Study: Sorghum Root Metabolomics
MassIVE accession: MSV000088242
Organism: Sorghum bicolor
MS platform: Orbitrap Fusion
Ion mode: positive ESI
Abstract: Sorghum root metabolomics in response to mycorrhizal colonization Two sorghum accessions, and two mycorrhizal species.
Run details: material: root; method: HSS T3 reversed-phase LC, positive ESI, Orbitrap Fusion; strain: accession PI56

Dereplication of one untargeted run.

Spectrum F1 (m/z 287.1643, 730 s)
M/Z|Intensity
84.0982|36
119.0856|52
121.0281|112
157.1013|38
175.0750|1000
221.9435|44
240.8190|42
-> The ion is C18H23O3+. Estimated probability 0.93.
Assigned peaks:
175.0750: C11H11O2+ (C7H12O lost)
121.0281: C7H5O2+ (C11H18O lost)
119.0856: C9H11+ (C9H12O3 lost)

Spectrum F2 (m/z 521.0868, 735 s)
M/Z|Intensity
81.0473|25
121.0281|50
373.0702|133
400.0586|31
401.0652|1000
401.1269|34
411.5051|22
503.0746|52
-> Ion formula probably C30H17O9+. Estimated probability 0.74.
Assigned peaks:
401.0652: C23H13O7+ (C7H4O2 lost)
373.0702: C22H13O6+ (C8H4O3 lost)
121.0281: C7H5O2+

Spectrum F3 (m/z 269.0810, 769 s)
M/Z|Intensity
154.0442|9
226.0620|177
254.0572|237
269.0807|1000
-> Ion C16H13O4+, likely [M+H]+ of C16H12O4; structure open. Estimated probability 0.90.
Candidates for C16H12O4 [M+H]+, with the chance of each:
Tectochrysin, COc1cc(O)c2c(=O)cc(-c3ccccc3)oc2c1 0.27
none of these 0.73
Assigned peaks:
269.0807: precursor
254.0572: C15H10O4+•
226.0620: C14H10O3+•

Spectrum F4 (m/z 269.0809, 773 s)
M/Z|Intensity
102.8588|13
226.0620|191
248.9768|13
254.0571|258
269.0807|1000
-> Ion C16H13O4+, likely [M+H]+ of C16H12O4; structure open. Class: Flavonoids. Estimated probability 0.92.
Candidates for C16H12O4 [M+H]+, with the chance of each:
Tectochrysin, COc1cc(O)c2c(=O)cc(-c3ccccc3)oc2c1 0.12
Trigraecum, COc1cc2c(=O)cc(-c3ccccc3)oc2cc1O 0.05
none of these 0.83
Assigned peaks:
269.0807: precursor
254.0571: C15H10O4+•
226.0620: C14H10O3+•

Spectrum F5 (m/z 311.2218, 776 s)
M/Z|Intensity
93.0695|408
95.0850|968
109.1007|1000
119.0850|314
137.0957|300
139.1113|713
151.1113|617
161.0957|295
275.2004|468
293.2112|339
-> The ion is C18H31O4+. Estimated probability 1.00.
Assigned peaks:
275.2004: C18H27O2+ (2 H2O lost)
161.0957: C11H13O+ (C7H18O3 lost)
151.1113: C10H15O+ (C8H16O3 lost)
139.1113: C9H15O+ (C9H16O3 lost)
137.0957: C9H13O+ (C9H18O3 lost)
119.0850: C9H11+ (C9H20O4 lost)
109.1007: C8H13+
95.0850: C7H11+
93.0695: C7H9+

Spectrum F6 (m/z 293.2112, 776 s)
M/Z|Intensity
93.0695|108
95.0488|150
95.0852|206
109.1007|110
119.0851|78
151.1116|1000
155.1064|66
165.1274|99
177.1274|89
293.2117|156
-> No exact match. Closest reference: FA 18:3;O ([M+H-H2O]+ 277.2162), shifted by +15.9949 (+O). Ion formula C18H29O3+. The scaffold is a hypothesis. May be an in-source fragment of F5.
Assigned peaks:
293.2117: precursor
177.1274: C12H17O+ (C6H12O2 lost)
165.1274: C11H17O+ (C7H12O2 lost)
151.1116: C10H15O+ (C8H14O2 lost)
119.0851: C9H11+ (C9H18O3 lost)
109.1007: C8H13+ (C10H16O3 lost)
95.0852: C7H11+ (C11H18O3 lost)
95.0488: C6H7O+ (C12H22O2 lost)
93.0695: C7H9+

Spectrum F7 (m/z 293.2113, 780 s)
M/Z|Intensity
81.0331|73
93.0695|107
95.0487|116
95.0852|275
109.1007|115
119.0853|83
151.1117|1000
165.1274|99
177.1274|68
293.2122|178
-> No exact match. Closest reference: FA 18:3;O ([M+H-H2O]+ 277.2162), shifted by +15.9949 (+O). Ion formula C18H29O3+. The link is tentative.
Assigned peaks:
293.2122: precursor
177.1274: C12H17O+ (C6H12O2 lost)
165.1274: C11H17O+ (C7H12O2 lost)
151.1117: C10H15O+ (C8H14O2 lost)
119.0853: C9H11+ (C9H18O3 lost)
109.1007: C8H13+ (C10H16O3 lost)
95.0852: C7H11+ (C11H18O3 lost)
95.0487: C6H7O+ (C12H22O2 lost)
93.0695: C7H9+

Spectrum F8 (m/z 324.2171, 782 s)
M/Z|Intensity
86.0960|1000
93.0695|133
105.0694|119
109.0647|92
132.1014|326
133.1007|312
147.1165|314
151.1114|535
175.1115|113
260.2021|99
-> Formula C18H29NO4, ion [M+H]+. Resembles JA-L-Ile (CCC=CCC1C(=O)CCC1CC(=O)NC(C(=O)O)C(C)CC) but not peak for peak; possibly an isomer.
Assigned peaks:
175.1115: C12H15O+ (C6H15NO3 lost)
151.1114: C10H15O+ (C8H15NO3 lost)
147.1165: C11H15+ (C7H15NO4 lost)
133.1007: C10H13+ (C8H17NO4 lost)
132.1014: C6H14NO2+ (C12H16O2 lost)
109.0647: C7H9O+
105.0694: C8H9+
93.0695: C7H9+
86.0960: C5H12N+
